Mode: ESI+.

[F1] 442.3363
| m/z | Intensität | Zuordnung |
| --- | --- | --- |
| 57.0705 | 54.9 | C4H9+ |
| 73.0654 | 6.1 | C4H9O+ |
| 87.0444 | 6.5 | C4H7O2+ |
| 89.0600 | 100.0 | C4H9O2+ |
| 99.1170 | 4.6 | C7H15+ |
| 117.0911 | 3.9 |  |
| 133.0858 | 49.6 |  |
| 177.1118 | 18.8 |  |
| 187.1688 | 10.2 | C11H23O2+ |
| 221.1384 | 4.5 | C10H21O5+ |
| 231.1948 | 8.4 | C13H27O3+ |
| 327.2007 | 18.8 | C14H31O8+ (C7H17N lost) |
| 425.3100 | 19.2 | C21H45O8+ (NH3 lost) |
| 442.3394 | 6.0 | precursor |
What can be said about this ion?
C21H48NO8+; most likely C21H44O8 as [M+NH4]+. No structure assigned. Likely class: Organooxygen compounds. Confidence 0.97. Retention 2.7 min.
Candidates for C21H44O8 [M+NH4]+, with the chance of each: CCCCCCCOCCOCCOCCOCCOCCOCCOCCO, p=48%; CCC(C)CCCOCCOCCOCCOCCOCCOCCOCCO, p=6%; something else, p=46%

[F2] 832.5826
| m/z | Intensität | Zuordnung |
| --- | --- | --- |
| 60.0814 | 6.8 | C3H10N+ |
| 71.0734 | 4.6 |  |
| 86.0968 | 35.2 | C5H12N+ |
| 98.9844 | 4.3 | H4O4P+ |
| 104.1072 | 2.3 |  |
| 124.9998 | 24.4 | C2H6O4P+ |
| 184.0730 | 100.0 | C5H15NO4P+ |
Identity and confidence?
Lipid: PC 40:7 (C48H82NO8P, [M+H]+). Retention 3.9 min.

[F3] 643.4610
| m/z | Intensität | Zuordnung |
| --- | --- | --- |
| 57.0706 | 19.1 | C4H9+ |
| 71.0861 | 16.6 | C5H11+ |
| 73.0653 | 6.4 | C4H9O+ |
| 83.0860 | 2.4 |  |
| 85.1016 | 15.9 | C6H13+ |
| 87.0444 | 10.1 | C4H7O2+ |
| 89.0601 | 100.0 | C4H9O2+ |
| 117.0911 | 5.0 | C6H13O2+ |
| 130.0862 | 2.7 |  |
| 131.0702 | 2.3 |  |
| 133.0859 | 47.0 |  |
| 177.1119 | 13.4 |  |
| 211.2055 | 3.0 |  |
| 229.2155 | 2.6 |  |
Identity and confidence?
Ion formula C32H67O12+; adduct and structure open. Likely class: Organooxygen compounds. Confidence 0.98. Retention 2.8 min.

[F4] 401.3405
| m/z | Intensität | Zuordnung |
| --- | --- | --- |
| 67.0548 | 6.2 | C5H7+ |
| 69.0704 | 8.1 | C5H9+ |
| 79.0547 | 5.6 | C6H7+ |
| 81.0703 | 23.2 | C6H9+ |
| 93.0702 | 7.2 | C7H9+ |
| 95.0858 | 24.7 | C7H11+ |
| 105.0701 | 5.4 | C8H9+ |
| 107.0857 | 7.2 | C8H11+ |
| 109.1013 | 7.7 | C8H13+ |
| 157.1010 | 5.6 | C12H13+ |
| 159.1166 | 5.1 | C12H15+ |
| 175.1115 | 6.8 | C12H15O+ |
| 383.3298 | 7.0 | C27H43O+ (H2O lost) |
| 401.3406 | 100.0 | precursor |
Best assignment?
Ion formula C27H45O2+; adduct and structure open. Confidence 1.00. Retention 3.3 min.

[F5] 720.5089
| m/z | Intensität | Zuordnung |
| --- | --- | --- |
| 57.0705 | 20.5 | C4H9+ |
| 69.0704 | 4.0 |  |
| 71.0860 | 28.8 | C5H11+ |
| 73.0653 | 6.8 | C4H9O+ |
| 87.0444 | 12.5 | C4H7O2+ |
| 89.0601 | 100.0 | C4H9O2+ |
| 117.0911 | 7.8 | C6H13O2+ |
| 131.0702 | 3.6 |  |
| 133.0858 | 52.0 |  |
| 157.1584 | 2.9 |  |
| 177.1119 | 20.0 |  |
| 201.1847 | 8.7 | C12H25O2+ |
| 221.1380 | 4.6 | C10H21O5+ |
| 245.2105 | 5.6 | C14H29O3+ |
Identity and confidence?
C34H74NO14+; most likely C34H70O14 as [M+NH4]+. No structure assigned. Likely class: Organooxygen compounds. Confidence 0.93. Retention 2.7 min.
Candidates for C34H70O14 [M+NH4]+, with the chance of each: CCCCCCCCOCCOCCOCCOCCOCCOCCOCCOCCOCCOCCOCCOCCOCCO, p=43%; something else, p=57%

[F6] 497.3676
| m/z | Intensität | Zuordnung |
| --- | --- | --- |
| 57.0706 | 16.4 | C4H9+ |
| 71.0861 | 31.9 | C5H11+ |
| 73.0653 | 6.2 | C4H9O+ |
| 85.1016 | 17.1 | C6H13+ |
| 86.0967 | 6.4 |  |
| 87.0444 | 4.8 | C4H7O2+ |
| 89.0601 | 100.0 | C4H9O2+ |
| 117.0912 | 4.6 | C6H13O2+ |
| 124.9997 | 4.6 |  |
| 133.0859 | 45.7 |  |
| 177.1119 | 13.6 |  |
| 184.0732 | 22.4 | C9H12O4+• |
| 185.0768 | 5.7 |  |
| 215.2003 | 3.8 |  |
Annotation?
Ion formula C25H53O9+; adduct and structure open. Likely class: Organooxygen compounds. Confidence 0.99. Retention 2.8 min.

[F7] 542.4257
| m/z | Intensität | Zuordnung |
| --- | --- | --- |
| 57.0705 | 7.9 | C4H9+ |
| 71.0860 | 4.8 | C5H11+ |
| 73.0653 | 2.5 | C4H9O+ |
| 85.1016 | 3.9 | C6H13+ |
| 87.0443 | 5.0 | C4H7O2+ |
| 89.0600 | 100.0 | C4H9O2+ |
| 133.0858 | 58.6 |  |
| 177.1118 | 22.9 |  |
| 221.1379 | 4.9 | C10H21O5+ |
| 243.2311 | 2.2 | C15H31O2+ |
| 283.1743 | 4.2 | C12H27O7+ |
| 327.2005 | 4.5 | C14H31O8+ |
| 371.2265 | 40.7 | C16H35O9+ (C11H25N lost) |
| 525.3989 | 2.5 | C27H57O9+ (NH3 lost) |
Which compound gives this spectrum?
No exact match. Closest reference: Polidocanol, CCCCCCCCCCCCOCCOCCOCCOCCOCCOCCOCCOCCOCCO ([M+NH4]+ 600.4681), shifted by -58.0419 (-C3H6O). So [M+NH4]+ of C27H56O9. The link is tentative. Retention 2.9 min.

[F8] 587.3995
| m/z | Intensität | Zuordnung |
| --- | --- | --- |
| 57.0706 | 2.2 |  |
| 69.0704 | 2.5 |  |
| 73.0291 | 1.6 |  |
| 73.0652 | 7.6 | C4H9O+ |
| 85.1016 | 25.1 | C6H13+ |
| 87.0445 | 10.4 | C4H7O2+ |
| 89.0600 | 100.0 | C4H9O2+ |
| 110.9101 | 1.7 |  |
| 117.0909 | 3.4 |  |
| 131.0701 | 2.7 |  |
| 133.0858 | 41.2 |  |
| 173.1529 | 3.6 |  |
| 177.1113 | 10.9 |  |
| 283.1747 | 2.0 |  |
What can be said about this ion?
Ion formula C28H59O12+; adduct and structure open. Likely class: Organooxygen compounds. Confidence 0.96. Retention 2.6 min.

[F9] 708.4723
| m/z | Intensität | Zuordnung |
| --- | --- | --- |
| 55.0549 | 8.4 | C4H7+ |
| 57.0705 | 12.0 | C4H9+ |
| 70.0657 | 3.6 |  |
| 73.0653 | 6.2 | C4H9O+ |
| 83.0859 | 4.2 | C6H11+ |
| 87.0444 | 12.9 | C4H7O2+ |
| 89.0601 | 100.0 | C4H9O2+ |
| 101.0964 | 8.7 | C6H13O+ |
| 117.0911 | 7.5 | C6H13O2+ |
| 131.0702 | 3.8 |  |
| 133.0859 | 45.6 |  |
| 145.1222 | 15.7 | C8H17O2+ |
| 177.1119 | 18.3 |  |
| 189.1483 | 8.8 | C10H21O3+ |
What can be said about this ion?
C32H70NO15+; most likely C32H66O15 as [M+NH4]+. No structure assigned. Confidence 0.99. Retention 2.5 min.
Candidates for C32H66O15 [M+NH4]+, with the chance of each: CCCCOCCOCCOCCOCCOCCOCCOCCOCCOCCOCCOCCOCCOCCOCCO, p=44%; CCCCC(O)COCCOCCOCCOCCOCCOCCOCCOCCOCCOCCOCCOCCOCCO (in silico), p=3%; something else, p=53%

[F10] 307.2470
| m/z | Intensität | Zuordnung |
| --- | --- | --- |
| 57.0705 | 33.2 | C4H9+ |
| 69.0704 | 4.5 | C5H9+ |
| 71.0860 | 42.0 | C5H11+ |
| 73.0653 | 3.1 |  |
| 87.0442 | 2.5 |  |
| 89.0600 | 100.0 | C4H9O2+ |
| 107.0704 | 5.4 | C4H11O3+ |
| 130.0862 | 3.6 |  |
| 133.0858 | 32.0 |  |
| 151.0963 | 4.6 | C6H15O4+ (C10H20O lost) |
| 177.1117 | 6.7 |  |
| 195.1224 | 25.2 | C8H19O5+ (C8H16 lost) |
| 201.1851 | 2.9 |  |
| 307.2471 | 11.2 | precursor |
Which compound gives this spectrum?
Ion formula C16H35O5+; adduct and structure open. Likely class: Organooxygen compounds. Confidence 1.00. Retention 3.8 min.

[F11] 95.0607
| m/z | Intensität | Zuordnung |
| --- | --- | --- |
| 54.0345 | 28.4 | C3H4N+ (C2H3N lost) |
| 55.0550 | 3.0 | C4H7+ (CN2 lost) |
| 65.0392 | 0.8 |  |
| 66.0344 | 1.0 |  |
| 67.0297 | 0.8 |  |
| 67.0548 | 14.4 |  |
| 68.0500 | 14.4 | C4H6N+ (HCN lost) |
| 78.0342 | 2.6 | C5H4N+ (NH3 lost) |
| 93.0703 | 2.4 |  |
| 95.0606 | 100.0 | precursor |
What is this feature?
Ion formula C5H7N2+; adduct and structure open. Likely class: Organonitrogen compounds. Confidence 1.00. Retention 5.2 min.

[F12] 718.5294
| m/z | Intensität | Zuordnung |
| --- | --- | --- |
| 57.0706 | 7.4 | C4H9+ |
| 71.0861 | 4.6 | C5H11+ |
| 73.0653 | 3.3 |  |
| 85.1016 | 4.2 | C6H13+ |
| 87.0444 | 12.0 | C4H7O2+ |
| 89.0600 | 100.0 | C4H9O2+ |
| 117.0911 | 2.7 |  |
| 131.0703 | 3.8 |  |
| 133.0858 | 60.5 |  |
| 175.0963 | 2.7 |  |
| 177.1119 | 23.0 |  |
| 184.0733 | 2.3 |  |
| 221.1379 | 4.8 | C10H21O5+ |
| 547.3322 | 9.6 | C24H51O13+ (C11H25N lost) |
What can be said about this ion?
C35H76NO13+; most likely C35H72O13 as [M+NH4]+. No structure assigned. Likely class: Organooxygen compounds. Confidence 0.97. Retention 2.9 min.
Candidates for C35H72O13 [M+NH4]+, with the chance of each: CCCCCCCCCCCOCCOCCOCCOCCOCCOCCOCCOCCOCCOCCOCCOCCO, p=48%; something else, p=52%

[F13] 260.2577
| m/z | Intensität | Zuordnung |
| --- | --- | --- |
| 55.0549 | 26.2 | C4H7+ |
| 57.0705 | 9.5 | C4H9+ |
| 58.0658 | 14.8 | C3H8N+ |
| 69.0704 | 45.3 | C5H9+ (C10H25NO2 lost) |
| 71.0860 | 6.5 | C5H11+ (C10H23NO2 lost) |
| 83.0859 | 27.9 | C6H11+ (C9H23NO2 lost) |
| 85.1015 | 5.9 | C6H13+ (C9H21NO2 lost) |
| 88.0760 | 18.8 | C4H10NO+ (C11H24O lost) |
| 97.1014 | 36.1 | C7H13+ (C8H21NO2 lost) |
| 106.0864 | 29.6 | C4H12NO2+ (C11H22 lost) |
| 111.1169 | 18.6 | C8H15+ (C7H19NO2 lost) |
| 199.2052 | 7.7 | C13H27O+ (C2H7NO lost) |
| 228.2314 | 7.6 |  |
| 260.2576 | 100.0 | precursor |
Identity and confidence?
Ion formula C15H34NO2+; adduct and structure open. Confidence 0.99. Retention 2.6 min.

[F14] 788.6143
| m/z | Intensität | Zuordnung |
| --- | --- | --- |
| 60.0814 | 7.2 | C3H10N+ |
| 71.0734 | 3.8 |  |
| 86.0968 | 33.3 | C5H12N+ |
| 87.1000 | 1.1 |  |
| 98.9844 | 4.0 | H4O4P+ |
| 104.1072 | 2.4 |  |
| 124.9998 | 22.5 | C2H6O4P+ |
| 184.0730 | 100.0 | C5H15NO4P+ |
| 185.0766 | 3.8 |  |
| 788.6190 | 1.1 | precursor |
Best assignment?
PC 36:1, C44H86NO8P, [M+H]+; phosphatidylcholine by its class-specific fragments. Only the total of carbons and double bonds is known. Retention 4.3 min.

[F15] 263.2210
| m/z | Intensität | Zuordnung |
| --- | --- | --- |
| 55.0549 | 2.4 |  |
| 57.0705 | 41.1 | C4H9+ |
| 67.0549 | 2.7 |  |
| 69.0704 | 4.5 | C5H9+ (C9H22O4 lost) |
| 71.0861 | 51.9 | C5H11+ (C9H20O4 lost) |
| 81.0703 | 4.8 | C6H9+ (C8H22O4 lost) |
| 87.0444 | 3.5 |  |
| 89.0601 | 100.0 |  |
| 95.0858 | 3.0 |  |
| 107.0704 | 2.7 |  |
| 130.0863 | 4.3 |  |
| 133.0858 | 19.6 |  |
| 151.0963 | 35.8 | C6H15O4+ (C8H16 lost) |
| 245.2253 | 1.2 |  |
Identity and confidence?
Ion formula C14H31O4+; adduct and structure open. Likely class: Organooxygen compounds. Confidence 1.00. Retention 3.8 min.

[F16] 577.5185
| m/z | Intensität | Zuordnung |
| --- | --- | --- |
| 55.0549 | 23.5 | C4H7+ |
| 57.0706 | 36.7 | C4H9+ |
| 67.0548 | 28.6 | C5H7+ |
| 69.0704 | 24.2 | C5H9+ |
| 71.0861 | 18.2 | C5H11+ |
| 79.0547 | 8.5 | C6H7+ |
| 81.0703 | 33.3 | C6H9+ |
| 83.0859 | 22.8 | C6H11+ |
| 85.1016 | 12.6 | C6H13+ |
| 93.0699 | 8.4 | C7H9+ |
| 95.0858 | 40.8 | C7H11+ |
| 97.1015 | 11.3 | C7H13+ |
| 109.1013 | 15.1 | C8H13+ |
| 577.5165 | 100.0 | precursor |
What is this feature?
Ion formula probably C37H69O4+. Retention 5.6 min.

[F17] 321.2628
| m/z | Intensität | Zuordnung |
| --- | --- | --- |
| 57.0706 | 23.2 | C4H9+ |
| 69.0705 | 5.7 | C5H9+ |
| 71.0861 | 36.5 | C5H11+ |
| 73.0653 | 3.2 |  |
| 83.0860 | 2.8 |  |
| 85.1016 | 18.7 | C6H13+ |
| 89.0601 | 100.0 |  |
| 107.0705 | 5.6 | C4H11O3+ |
| 130.0865 | 3.9 |  |
| 133.0858 | 34.4 |  |
| 151.0964 | 5.5 | C6H15O4+ (C11H22O lost) |
| 177.1120 | 6.7 |  |
| 195.1226 | 33.0 | C8H19O5+ (C9H18 lost) |
| 321.2642 | 9.8 | precursor |
Which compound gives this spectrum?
C17H37O5+; most likely C17H36O5 as [M+H]+. No structure assigned. Confidence 0.97. Retention 3.9 min.
Candidates for C17H36O5 [M+H]+, with the chance of each: 2-[2-[2-(2-nonoxyethoxy)ethoxy]ethoxy]ethanol, CCCCCCCCCOCCOCCOCCOCCO, p=30%; 2-[2-[2-[2-(7-methyloctoxy)ethoxy]ethoxy]ethoxy]ethanol, CC(C)CCCCCCOCCOCCOCCOCCO, p=4%; something else, p=66%

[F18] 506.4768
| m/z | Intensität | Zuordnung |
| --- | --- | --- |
| 57.0706 | 26.5 | C4H9+ |
| 71.0860 | 19.9 | C5H11+ |
| 82.0657 | 6.5 |  |
| 89.0601 | 100.0 |  |
| 133.0859 | 35.9 |  |
| 177.1118 | 9.8 |  |
| 195.1225 | 86.0 | C8H19O5+ |
| 250.2523 | 27.5 | C17H32N+ |
| 293.2316 | 18.7 | C15H33O5+ |
| 307.2471 | 34.9 | C16H35O5+ (C13H29N lost) |
| 321.2630 | 18.2 | C17H37O5+ (C12H27N lost) |
| 442.1547 | 13.2 |  |
| 460.1648 | 6.5 |  |
| 465.1705 | 10.2 |  |
Annotation?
Ion formula C29H64NO5+; adduct and structure open. Confidence 0.91. Retention 3.8 min.

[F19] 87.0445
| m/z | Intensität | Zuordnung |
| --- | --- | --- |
| 59.0499 | 17.0 | C3H7O+ (CO lost) |
| 69.0342 | 4.4 | C4H5O+ (H2O lost) |
| 87.0444 | 100.0 | precursor |
Which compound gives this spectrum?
Ion formula C4H7O2+; adduct and structure open. Confidence 0.92. Retention 5.7 min.
Candidates for C4H6O2 [M+H]+, with the chance of each: 1,4-Butynediol, OCC#CCO, p=14%; CC(O)=CC=O, p=6%; 3,3-dimethyloxiran-2-one, CC1(C)OC1=O, p=5%; something else, p=75%

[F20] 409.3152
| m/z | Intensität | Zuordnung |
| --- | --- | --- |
| 57.0705 | 18.6 | C4H9+ |
| 69.0704 | 4.8 | C5H9+ |
| 71.0861 | 30.6 | C5H11+ |
| 73.0653 | 4.7 | C4H9O+ |
| 85.1016 | 18.4 | C6H13+ |
| 87.0444 | 3.2 |  |
| 89.0601 | 100.0 | C4H9O2+ |
| 117.0910 | 2.3 |  |
| 130.0865 | 2.3 |  |
| 133.0859 | 41.7 |  |
| 177.1119 | 10.6 |  |
| 195.1226 | 2.4 |  |
| 215.1999 | 4.4 | C13H27O2+ (C8H18O5 lost) |
| 283.1747 | 8.2 | C12H27O7+ (C9H18 lost) |
Best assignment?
C21H45O7+; most likely C21H44O7 as [M+H]+. No structure assigned. Likely class: Organooxygen compounds. Confidence 0.99. Retention 2.8 min.
Candidates for C21H44O7 [M+H]+, with the chance of each: CCCCCCCCCOCCOCCOCCOCCOCCOCCO, p=30%; CC(C)CCCCCCOCCOCCOCCOCCOCCOCCO (in silico), p=4%; something else, p=66%

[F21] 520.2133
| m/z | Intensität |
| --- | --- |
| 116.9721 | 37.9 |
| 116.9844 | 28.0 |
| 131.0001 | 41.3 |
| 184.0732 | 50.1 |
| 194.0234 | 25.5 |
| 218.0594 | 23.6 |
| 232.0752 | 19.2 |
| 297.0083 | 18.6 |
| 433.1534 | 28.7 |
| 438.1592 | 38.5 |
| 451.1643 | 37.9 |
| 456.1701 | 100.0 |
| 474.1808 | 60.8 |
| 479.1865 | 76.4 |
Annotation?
No confident match or formula. Retention 5.5 min.

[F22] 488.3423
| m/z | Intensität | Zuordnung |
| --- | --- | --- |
| 55.0549 | 10.0 | C4H7+ |
| 57.0705 | 12.5 | C4H9+ |
| 70.0656 | 5.2 |  |
| 84.0812 | 5.1 |  |
| 87.0443 | 7.7 | C4H7O2+ |
| 89.0601 | 100.0 | C4H9O2+ |
| 101.0963 | 9.1 | C6H13O+ |
| 133.0858 | 40.4 |  |
| 145.1221 | 17.5 | C8H17O2+ |
| 177.1119 | 16.8 |  |
| 189.1483 | 9.7 | C10H21O3+ |
| 401.1662 | 5.5 |  |
| 419.1768 | 5.6 |  |
| 471.3156 | 10.3 | C22H47O10+ (NH3 lost) |
Annotation?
Ion formula C22H50NO10+; adduct and structure open. Confidence 0.97. Retention 2.4 min.

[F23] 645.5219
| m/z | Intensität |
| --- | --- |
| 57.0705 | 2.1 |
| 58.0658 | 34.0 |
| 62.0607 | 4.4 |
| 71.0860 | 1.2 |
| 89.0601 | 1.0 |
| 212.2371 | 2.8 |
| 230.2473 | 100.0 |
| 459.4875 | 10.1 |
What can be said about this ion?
Not annotated. Retention 2.6 min.

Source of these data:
Mass spectrometer: q-exactive plus
Study design: Left ventricles from mice chronically infected with Trypanosoma cruzi and from uninfected controls were divided into inner and outer wall sections. The study maps metabolite distribution across the ventricular wall in infected versus control hearts.
Run type: pooled QC
Study: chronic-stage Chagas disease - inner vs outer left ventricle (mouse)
